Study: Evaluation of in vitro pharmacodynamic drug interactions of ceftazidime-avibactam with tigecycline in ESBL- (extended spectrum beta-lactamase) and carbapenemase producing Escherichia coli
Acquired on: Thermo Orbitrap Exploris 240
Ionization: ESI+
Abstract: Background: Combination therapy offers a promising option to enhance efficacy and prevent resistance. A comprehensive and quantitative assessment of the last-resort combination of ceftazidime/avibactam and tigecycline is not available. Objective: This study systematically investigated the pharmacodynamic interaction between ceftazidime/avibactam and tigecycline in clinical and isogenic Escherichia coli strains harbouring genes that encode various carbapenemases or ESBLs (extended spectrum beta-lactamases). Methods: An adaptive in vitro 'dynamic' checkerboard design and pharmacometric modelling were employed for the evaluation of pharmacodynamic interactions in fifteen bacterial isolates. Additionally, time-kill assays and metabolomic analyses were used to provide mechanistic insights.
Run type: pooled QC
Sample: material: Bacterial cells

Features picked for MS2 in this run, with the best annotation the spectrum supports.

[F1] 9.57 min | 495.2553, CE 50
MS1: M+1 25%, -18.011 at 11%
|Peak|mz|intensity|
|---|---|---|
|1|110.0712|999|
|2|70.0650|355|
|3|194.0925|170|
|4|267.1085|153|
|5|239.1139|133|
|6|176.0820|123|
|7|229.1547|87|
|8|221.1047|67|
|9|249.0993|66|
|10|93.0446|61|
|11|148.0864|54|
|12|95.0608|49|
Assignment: Composition C22H35N6O7+; not identified further. Likely class: Polypeptides.
Annotated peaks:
  70.0650 C4H8N+
  93.0446 C5H5N2+
  95.0608 C5H7N2+
  110.0712 C5H8N3+
  148.0864 C8H10N3+
  176.0820 C9H10N3O+
  194.0925 C9H12N3O2+
  229.1547 C11H21N2O3+
  239.1139 C10H15N4O3+
  267.1085 C11H15N4O4+

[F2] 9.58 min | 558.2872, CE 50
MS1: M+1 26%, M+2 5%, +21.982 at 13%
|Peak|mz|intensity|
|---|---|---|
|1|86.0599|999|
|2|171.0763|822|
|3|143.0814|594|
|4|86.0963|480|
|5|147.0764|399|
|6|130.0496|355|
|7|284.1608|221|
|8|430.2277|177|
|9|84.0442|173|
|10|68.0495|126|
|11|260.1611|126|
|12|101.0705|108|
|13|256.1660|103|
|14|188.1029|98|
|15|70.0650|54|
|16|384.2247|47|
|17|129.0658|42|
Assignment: Likely formula C23H39N7O9 ([M+H]+, ion C23H40N7O9+).
Annotated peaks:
  68.0495 C4H6N+
  70.0650 C4H8N+
  84.0442 C4H6NO+
  86.0599 C4H8NO+
  86.0963 C5H12N+
  101.0705 C4H9N2O+
  129.0658 C5H9N2O2+
  130.0496 C5H8NO3+
  143.0814 C6H11N2O2+
  147.0764 C5H11N2O3+
  171.0763 C7H11N2O3+
  188.1029 C7H14N3O3+
  256.1660 C12H22N3O3+
  384.2247 C17H30N5O5+

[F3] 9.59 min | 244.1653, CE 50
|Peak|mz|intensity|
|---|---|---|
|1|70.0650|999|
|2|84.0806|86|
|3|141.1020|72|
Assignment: Composition C11H22N3O3+; not identified further. Likely class: Carboxylic acids and derivatives. May be an in-source fragment.
Annotated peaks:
  70.0650 C4H8N+
  84.0806 C5H10N+
  141.1020 C7H13N2O+

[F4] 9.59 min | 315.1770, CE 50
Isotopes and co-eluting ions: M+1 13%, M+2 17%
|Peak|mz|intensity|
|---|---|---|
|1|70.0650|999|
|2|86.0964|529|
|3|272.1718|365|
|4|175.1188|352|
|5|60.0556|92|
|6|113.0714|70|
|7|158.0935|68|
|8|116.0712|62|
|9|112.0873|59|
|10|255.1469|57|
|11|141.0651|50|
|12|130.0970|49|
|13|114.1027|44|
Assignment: Likely formula C12H22N6O4 ([M+H]+, ion C12H23N6O4+). Likely class: Polypeptides.
Annotated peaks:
  70.0650 C4H8N+
  86.0964 C5H12N+
  112.0873 C5H10N3+
  113.0714 C5H9N2O+
  114.1027 C5H12N3+
  116.0712 C5H10NO2+
  130.0970 C5H12N3O+
  141.0651 C6H9N2O2+
  175.1188 C6H15N4O2+
  272.1718 C11H22N5O3+ (HNCO lost)

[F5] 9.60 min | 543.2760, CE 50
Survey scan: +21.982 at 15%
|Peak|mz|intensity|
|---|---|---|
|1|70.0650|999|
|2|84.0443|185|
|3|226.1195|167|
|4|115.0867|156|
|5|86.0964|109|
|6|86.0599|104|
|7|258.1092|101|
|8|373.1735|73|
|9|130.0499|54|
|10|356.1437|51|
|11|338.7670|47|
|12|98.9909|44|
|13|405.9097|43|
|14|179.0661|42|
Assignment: Likely formula C23H38N6O9 ([M+H]+, ion C23H39N6O9+).
Annotated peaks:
  70.0650 C4H8N+
  84.0443 C4H6NO+
  86.0599 C4H8NO+
  86.0964 C5H12N+
  115.0867 C5H11N2O+
  130.0499 C5H8NO3+
  179.0661 C5H11N2O5+
  226.1195 C12H18O4+•

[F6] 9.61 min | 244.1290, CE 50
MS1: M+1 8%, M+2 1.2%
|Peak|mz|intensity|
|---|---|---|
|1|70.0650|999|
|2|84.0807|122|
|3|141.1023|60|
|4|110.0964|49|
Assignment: Composition C10H18N3O4+; not identified further.
Annotated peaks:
  70.0650 C4H8N+
  84.0807 C5H10N+
  110.0964 C7H12N+
  141.1023 C7H13N2O+

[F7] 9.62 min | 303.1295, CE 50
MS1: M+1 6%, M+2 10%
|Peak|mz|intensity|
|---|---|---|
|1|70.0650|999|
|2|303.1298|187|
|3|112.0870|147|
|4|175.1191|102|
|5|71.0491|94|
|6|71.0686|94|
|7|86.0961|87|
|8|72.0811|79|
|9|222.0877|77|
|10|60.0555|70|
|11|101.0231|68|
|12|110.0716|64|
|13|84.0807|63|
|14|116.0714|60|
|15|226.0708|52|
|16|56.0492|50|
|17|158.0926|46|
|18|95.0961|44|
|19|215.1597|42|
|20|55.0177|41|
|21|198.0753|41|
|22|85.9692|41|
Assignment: Likely formula C11H18N4O6 ([M+H]+, ion C11H19N4O6+). Likely class: Carboxylic acids and derivatives.
Structure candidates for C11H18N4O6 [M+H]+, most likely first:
  N=C(N)NCCCC(NC(=O)C(=O)CCC(=O)O)C(=O)O (in silico): 8%
  N=C(N)NCCCC(NC(=O)CCC(=O)C(=O)O)C(=O)O (in silico): 8%
  NC(N)=NCCCC(N)C(=O)OC(=O)CCC(=O)C(=O)O: 3%
  something else: 81%
Annotated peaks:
  55.0177 C3H3O+
  56.0492 C3H6N+
  70.0650 C4H8N+
  71.0491 C4H7O+
  72.0811 C4H10N+
  84.0807 C5H10N+
  86.0961 C5H12N+
  101.0231 C4H5O3+
  110.0716 C5H8N3+
  112.0870 C5H10N3+
  116.0714 C5H10NO2+
  158.0926 C6H12N3O2+
  175.1191 C6H15N4O2+
  198.0753 C9H12NO4+
  222.0877 C10H12N3O3+ (CH7NO3 lost)
  226.0708 C10H12NO5+ (CH7N3O lost)
  303.1298 precursor

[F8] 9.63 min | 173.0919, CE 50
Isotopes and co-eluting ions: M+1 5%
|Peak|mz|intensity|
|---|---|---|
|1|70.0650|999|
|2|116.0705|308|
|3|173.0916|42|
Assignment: Glycyl-L-proline, NCC(=O)N1CCCC1C(=O)O or a close isomer (C7H12N2O3, [M+H]+). Likely class: Carboxylic acids and derivatives.
Structure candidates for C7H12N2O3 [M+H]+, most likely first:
  Glycyl-L-proline, NCC(=O)N1CCCC1C(=O)O: 95%
  something else: 5%
Annotated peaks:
  70.0650 C4H8N+
  116.0705 C5H10NO2+ (C2H3NO lost)
  173.0916 precursor

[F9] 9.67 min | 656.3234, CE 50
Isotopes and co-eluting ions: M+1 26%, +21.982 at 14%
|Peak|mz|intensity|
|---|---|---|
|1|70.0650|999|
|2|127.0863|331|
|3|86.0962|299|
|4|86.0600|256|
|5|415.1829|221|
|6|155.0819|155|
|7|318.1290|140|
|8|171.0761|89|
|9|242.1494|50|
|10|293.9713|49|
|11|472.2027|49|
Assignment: Likely formula C28H45N7O11 ([M+H]+, ion C28H46N7O11+).
Annotated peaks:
  70.0650 C4H8N+
  86.0600 C4H8NO+
  86.0962 C5H12N+
  127.0863 C6H11N2O+
  155.0819 C7H11N2O2+
  171.0761 C7H11N2O3+
  242.1494 C11H20N3O3+
  318.1290 C12H20N3O7+
  415.1829 C17H27N4O8+
  472.2027 C19H30N5O9+

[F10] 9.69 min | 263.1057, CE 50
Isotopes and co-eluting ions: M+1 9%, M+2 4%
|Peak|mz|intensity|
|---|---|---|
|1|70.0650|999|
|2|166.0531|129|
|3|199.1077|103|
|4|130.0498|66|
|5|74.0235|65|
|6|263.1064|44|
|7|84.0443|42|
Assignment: Composition C10H19N2O4S+; not identified further. Likely class: Carboxylic acids and derivatives.
Annotated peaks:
  70.0650 C4H8N+
  74.0235 C2H4NO2+
  84.0443 C4H6NO+
  130.0498 C5H8NO3+
  166.0531 C5H12NO3S+ (C5H7NO lost)
  199.1077 C9H15N2O3+ (CH4OS lost)
  263.1064 precursor

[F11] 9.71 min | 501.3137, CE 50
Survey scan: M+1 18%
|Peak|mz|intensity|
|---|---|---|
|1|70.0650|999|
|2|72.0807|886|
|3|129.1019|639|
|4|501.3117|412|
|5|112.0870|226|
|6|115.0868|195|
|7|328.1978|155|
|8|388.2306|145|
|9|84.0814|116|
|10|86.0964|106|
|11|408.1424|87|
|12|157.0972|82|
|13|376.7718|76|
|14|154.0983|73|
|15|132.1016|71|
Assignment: Likely formula C21H40N8O6 ([M+H]+, ion C21H41N8O6+). Likely class: Polypeptides.
Annotated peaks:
  70.0650 C4H8N+
  72.0807 C4H10N+
  84.0814 C5H10N+
  86.0964 C5H12N+
  112.0870 C5H10N3+
  115.0868 C5H11N2O+
  129.1019 C6H13N2O+
  132.1016 C6H14NO2+
  157.0972 C7H13N2O2+
  328.1978 C14H26N5O4+
  388.2306 C15H30N7O5+
  501.3117 precursor

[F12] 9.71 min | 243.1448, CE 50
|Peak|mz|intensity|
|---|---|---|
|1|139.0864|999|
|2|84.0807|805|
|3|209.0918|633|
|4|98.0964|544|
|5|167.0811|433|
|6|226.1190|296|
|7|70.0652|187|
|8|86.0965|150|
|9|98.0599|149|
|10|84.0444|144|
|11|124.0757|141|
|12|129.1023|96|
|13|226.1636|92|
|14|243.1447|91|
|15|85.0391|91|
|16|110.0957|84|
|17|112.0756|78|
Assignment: Composition C10H19N4O3+; not identified further. Likely class: Carboxylic acids and derivatives.
Structure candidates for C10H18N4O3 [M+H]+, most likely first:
  2-amino-N-(2-oxoazepan-3-yl)butanediamide, NC(=O)CC(N)C(=O)NC1CCCCNC1=O: 20%
  something else: 80%
Annotated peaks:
  70.0652 C4H8N+
  84.0444 C4H6NO+
  84.0807 C5H10N+
  85.0391 C3H5N2O+
  86.0965 C5H12N+
  98.0599 C5H8NO+
  98.0964 C6H12N+
  110.0957 C7H12N+
  112.0756 C6H10NO+
  124.0757 C7H10NO+
  129.1023 C6H13N2O+
  139.0864 C7H11N2O+
  167.0811 C8H11N2O2+ (C2H8N2O lost)
  226.1190 C10H16N3O3+ (NH3 lost)
  243.1447 precursor

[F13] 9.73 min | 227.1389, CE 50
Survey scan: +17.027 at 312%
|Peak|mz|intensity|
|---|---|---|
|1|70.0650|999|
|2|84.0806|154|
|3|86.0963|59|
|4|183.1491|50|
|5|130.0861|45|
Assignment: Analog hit: H-Pro-Val-OH | CC(C)C(NC(=O)C1CCCN1)C(=O)O | [M+H]+ | delta +12.0000 | +C. 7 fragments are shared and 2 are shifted. That gives C11H18N2O3 ([M+H]+). The link is tentative.
Annotated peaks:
  70.0650 C4H8N+
  84.0806 C5H10N+
  86.0963 C5H12N+
  130.0861 C6H12NO2+ (C5H7NO lost)

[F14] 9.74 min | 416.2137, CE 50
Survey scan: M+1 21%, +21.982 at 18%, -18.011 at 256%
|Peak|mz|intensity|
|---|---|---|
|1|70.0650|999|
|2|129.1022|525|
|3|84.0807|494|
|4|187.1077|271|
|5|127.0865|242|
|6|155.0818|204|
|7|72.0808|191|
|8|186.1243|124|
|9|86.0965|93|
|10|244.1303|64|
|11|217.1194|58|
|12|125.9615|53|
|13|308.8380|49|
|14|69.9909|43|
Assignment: Likely formula C17H29N5O7 ([M+H]+, ion C17H30N5O7+).
Annotated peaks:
  70.0650 C4H8N+
  72.0808 C4H10N+
  84.0807 C5H10N+
  86.0965 C5H12N+
  127.0865 C6H11N2O+
  129.1022 C6H13N2O+
  155.0818 C7H11N2O2+
  186.1243 C8H16N3O2+
  187.1077 C8H15N2O3+

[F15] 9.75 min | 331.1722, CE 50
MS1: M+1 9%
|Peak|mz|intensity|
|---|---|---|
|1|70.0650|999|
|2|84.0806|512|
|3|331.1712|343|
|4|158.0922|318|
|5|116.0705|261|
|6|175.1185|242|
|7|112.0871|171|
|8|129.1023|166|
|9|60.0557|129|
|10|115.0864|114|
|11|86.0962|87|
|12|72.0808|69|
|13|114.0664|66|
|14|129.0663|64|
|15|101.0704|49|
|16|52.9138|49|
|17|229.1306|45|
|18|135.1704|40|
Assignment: Likely formula C12H22N6O5 ([M+H]+, ion C12H23N6O5+). Likely class: Carboxylic acids and derivatives.
Annotated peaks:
  70.0650 C4H8N+
  72.0808 C4H10N+
  84.0806 C5H10N+
  86.0962 C5H12N+
  101.0704 C4H9N2O+
  112.0871 C5H10N3+
  114.0664 C4H8N3O+
  115.0864 C5H11N2O+
  116.0705 C5H10NO2+
  129.0663 C5H9N2O2+
  129.1023 C6H13N2O+
  158.0922 C6H12N3O2+
  175.1185 C6H15N4O2+
  331.1712 precursor

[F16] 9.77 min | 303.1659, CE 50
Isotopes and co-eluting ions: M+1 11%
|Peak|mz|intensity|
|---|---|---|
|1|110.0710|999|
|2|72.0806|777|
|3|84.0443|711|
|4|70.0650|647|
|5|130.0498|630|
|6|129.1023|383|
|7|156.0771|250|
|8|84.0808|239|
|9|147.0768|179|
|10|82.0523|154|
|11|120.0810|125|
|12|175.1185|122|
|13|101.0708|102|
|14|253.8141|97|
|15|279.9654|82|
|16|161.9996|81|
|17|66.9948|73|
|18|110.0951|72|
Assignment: Likely formula C12H22N4O5 ([M+H]+, ion C12H23N4O5+).
Structure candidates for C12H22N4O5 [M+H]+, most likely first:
  Gly-Val-Gln, CC(C)C(NC(=O)CN)C(=O)NC(CCC(N)=O)C(=O)O: 34%
  Val-Gly-Gln, CC(C)C(N)C(=O)NCC(=O)NC(CCC(N)=O)C(=O)O: 5%
  something else: 61%
Annotated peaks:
  70.0650 C4H8N+
  72.0806 C4H10N+
  84.0443 C4H6NO+
  84.0808 C5H10N+
  101.0708 C4H9N2O+
  110.0710 C5H8N3+
  120.0810 C8H10N+
  129.1023 C6H13N2O+
  130.0498 C5H8NO3+
  147.0768 C5H11N2O3+
  156.0771 C6H10N3O2+
  175.1185 C6H15N4O2+

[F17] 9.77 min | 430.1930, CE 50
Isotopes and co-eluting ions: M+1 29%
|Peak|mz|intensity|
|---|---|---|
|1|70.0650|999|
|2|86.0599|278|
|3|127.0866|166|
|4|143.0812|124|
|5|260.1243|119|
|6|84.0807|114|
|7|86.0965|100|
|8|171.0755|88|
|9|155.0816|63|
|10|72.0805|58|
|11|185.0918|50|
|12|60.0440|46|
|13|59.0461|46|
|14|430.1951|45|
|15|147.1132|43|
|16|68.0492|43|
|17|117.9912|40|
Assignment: Likely formula C17H27N5O8 ([M+H]+, ion C17H28N5O8+). Likely class: Polypeptides.
Annotated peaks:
  60.0440 C2H6NO+
  68.0492 C4H6N+
  70.0650 C4H8N+
  72.0805 C4H10N+
  84.0807 C5H10N+
  86.0599 C4H8NO+
  86.0965 C5H12N+
  127.0866 C6H11N2O+
  143.0812 C6H11N2O2+
  147.1132 C6H15N2O2+
  155.0816 C7H11N2O2+
  171.0755 C7H11N2O3+
  185.0918 C8H13N2O3+
  260.1243 C10H18N3O5+
  430.1951 precursor

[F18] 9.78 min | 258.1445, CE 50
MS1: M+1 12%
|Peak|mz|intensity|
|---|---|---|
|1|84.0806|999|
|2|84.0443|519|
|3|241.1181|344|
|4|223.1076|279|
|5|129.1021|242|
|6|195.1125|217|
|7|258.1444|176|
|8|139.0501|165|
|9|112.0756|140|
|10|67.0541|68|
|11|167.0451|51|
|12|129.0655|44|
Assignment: Composition C11H20N3O4+; not identified further. Likely class: Carboxylic acids and derivatives.
Annotated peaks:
  67.0541 C5H7+
  84.0443 C4H6NO+
  84.0806 C5H10N+
  112.0756 C6H10NO+
  129.0655 C5H9N2O2+
  129.1021 C6H13N2O+
  139.0501 C6H7N2O2+
  195.1125 C10H15N2O2+ (CH5NO2 lost)
  223.1076 C11H15N2O3+ (H2O + NH3 lost)
  241.1181 C11H17N2O4+ (NH3 lost)
  258.1444 precursor

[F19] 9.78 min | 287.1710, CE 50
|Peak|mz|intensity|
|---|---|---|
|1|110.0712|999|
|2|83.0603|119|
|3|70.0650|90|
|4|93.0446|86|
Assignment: Composition C12H23N4O4+; not identified further. Likely class: Carboxylic acids and derivatives.
Annotated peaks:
  70.0650 C4H8N+
  83.0603 C4H7N2+
  93.0446 C5H5N2+
  110.0712 C5H8N3+

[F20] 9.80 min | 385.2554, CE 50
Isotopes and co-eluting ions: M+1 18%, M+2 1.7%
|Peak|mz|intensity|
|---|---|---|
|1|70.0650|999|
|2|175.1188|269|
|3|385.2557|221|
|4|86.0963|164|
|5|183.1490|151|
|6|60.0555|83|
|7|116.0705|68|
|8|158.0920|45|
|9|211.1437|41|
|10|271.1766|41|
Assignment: Likely formula C17H32N6O4 ([M+H]+, ion C17H33N6O4+). Likely class: Polypeptides.
Structure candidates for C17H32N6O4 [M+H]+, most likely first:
  prolylisoleucylarginine, CCC(C)C(NC(=O)C1CCCN1)C(=O)NC(CCCN=C(N)N)C(=O)O: 34%
  Pro-Leu-Arg, CC(C)CC(NC(=O)C1CCCN1)C(=O)NC(CCCN=C(N)N)C(=O)O: 5%
  something else: 61%
Annotated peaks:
  70.0650 C4H8N+
  86.0963 C5H12N+
  116.0705 C5H10NO2+
  158.0920 C6H12N3O2+
  175.1188 C6H15N4O2+
  183.1490 C10H19N2O+
  211.1437 C11H19N2O2+
  271.1766 C12H23N4O3+
  385.2557 precursor

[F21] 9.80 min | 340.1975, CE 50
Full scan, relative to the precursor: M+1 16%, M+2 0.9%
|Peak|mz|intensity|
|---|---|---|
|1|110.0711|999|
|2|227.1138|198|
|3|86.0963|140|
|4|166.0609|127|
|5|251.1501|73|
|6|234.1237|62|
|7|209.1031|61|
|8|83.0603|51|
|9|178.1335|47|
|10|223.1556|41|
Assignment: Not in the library, but it fragments like Histidinyl-Isoleucine (CCC(C)C(NC(=O)C(N)Cc1c[nH]cn1)C(=O)O) offset by +71.0371 = +C3H5NO. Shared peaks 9, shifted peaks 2. That gives C15H25N5O4 ([M+H]+). Reads as an alanine-size residue added. The link is tentative.
Annotated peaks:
  83.0603 C4H7N2+
  86.0963 C5H12N+
  110.0711 C5H8N3+
  166.0609 C7H8N3O2+
  178.1335 C10H16N3+
  209.1031 C9H13N4O2+
  223.1556 C11H19N4O+
  227.1138 C9H15N4O3+
  251.1501 C12H19N4O2+ (C3H7NO2 lost)

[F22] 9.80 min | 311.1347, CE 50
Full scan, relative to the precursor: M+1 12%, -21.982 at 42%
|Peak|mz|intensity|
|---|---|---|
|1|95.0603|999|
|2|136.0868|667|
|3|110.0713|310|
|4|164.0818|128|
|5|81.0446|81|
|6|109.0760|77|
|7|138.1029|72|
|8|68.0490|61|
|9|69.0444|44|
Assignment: Best ion formula, uncertain: C13H19N4O5+.
Annotated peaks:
  68.0490 C4H6N+
  69.0444 C3H5N2+
  81.0446 C4H5N2+
  95.0603 C5H7N2+
  109.0760 C6H9N2+
  110.0713 C5H8N3+
  136.0868 C7H10N3+
  138.1029 C7H12N3+
  164.0818 C8H10N3O+

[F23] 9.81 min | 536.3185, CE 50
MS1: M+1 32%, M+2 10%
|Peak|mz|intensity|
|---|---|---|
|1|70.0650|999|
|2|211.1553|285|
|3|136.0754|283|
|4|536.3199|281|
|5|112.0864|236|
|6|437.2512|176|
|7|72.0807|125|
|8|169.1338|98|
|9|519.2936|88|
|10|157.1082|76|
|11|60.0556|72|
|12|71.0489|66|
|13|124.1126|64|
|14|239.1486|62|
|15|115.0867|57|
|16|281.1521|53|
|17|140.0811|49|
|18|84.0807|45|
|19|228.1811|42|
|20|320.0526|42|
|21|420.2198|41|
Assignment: Likely formula C25H41N7O6 ([M+H]+, ion C25H42N7O6+). Likely class: Polypeptides.
Annotated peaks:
  70.0650 C4H8N+
  71.0489 C4H7O+
  72.0807 C4H10N+
  84.0807 C5H10N+
  112.0864 C5H10N3+
  115.0867 C5H11N2O+
  124.1126 C8H14N+
  136.0754 C8H10NO+
  140.0811 C6H10N3O+
  157.1082 C6H13N4O+
  169.1338 C9H17N2O+
  211.1553 C10H19N4O+
  228.1811 C10H22N5O+
  239.1486 C10H23O6+
  437.2512 C20H33N6O5+ (C5H9NO lost)
  519.2936 C25H39N6O6+ (NH3 lost)
  536.3199 precursor

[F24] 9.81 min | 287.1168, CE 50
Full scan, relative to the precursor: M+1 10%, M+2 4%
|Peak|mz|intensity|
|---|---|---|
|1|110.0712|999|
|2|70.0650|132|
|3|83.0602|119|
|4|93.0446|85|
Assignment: Likely formula C11H18N4O3S ([M+H]+, ion C11H19N4O3S+). Likely class: Carboxylic acids and derivatives.
Structure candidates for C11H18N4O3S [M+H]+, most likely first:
  Histidylmethionine, CSCCC(NC(=O)C(N)Cc1c[nH]cn1)C(=O)O: 30%
  methionylhistidine, CSCCC(N)C(=O)NC(Cc1cnc[nH]1)C(=O)O: 5%
  something else: 65%
Annotated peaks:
  70.0650 C4H8N+
  83.0602 C4H7N2+
  93.0446 C5H5N2+
  110.0712 C5H8N3+

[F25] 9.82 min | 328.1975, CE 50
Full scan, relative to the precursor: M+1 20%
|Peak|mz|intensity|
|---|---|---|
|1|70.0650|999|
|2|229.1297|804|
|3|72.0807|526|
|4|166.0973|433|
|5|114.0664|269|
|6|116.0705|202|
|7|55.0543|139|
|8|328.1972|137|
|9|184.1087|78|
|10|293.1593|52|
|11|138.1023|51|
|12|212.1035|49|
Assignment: Likely formula C14H25N5O4 ([M+H]+, ion C14H26N5O4+). Likely class: Carboxylic acids and derivatives.
Structure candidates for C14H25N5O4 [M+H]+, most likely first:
  CC1NC(=NCCCC(NC(=O)C(N)C(C)C)C(=O)O)NC1=O (in silico): 10%
  something else: 90%
Annotated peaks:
  55.0543 C4H7+
  70.0650 C4H8N+
  72.0807 C4H10N+
  114.0664 C4H8N3O+
  116.0705 C5H10NO2+
  138.1023 C7H12N3+
  166.0973 C8H12N3O+
  184.1087 C8H14N3O2+
  212.1035 C9H14N3O3+
  229.1297 C9H17N4O3+ (C5H9NO lost)
  328.1972 precursor
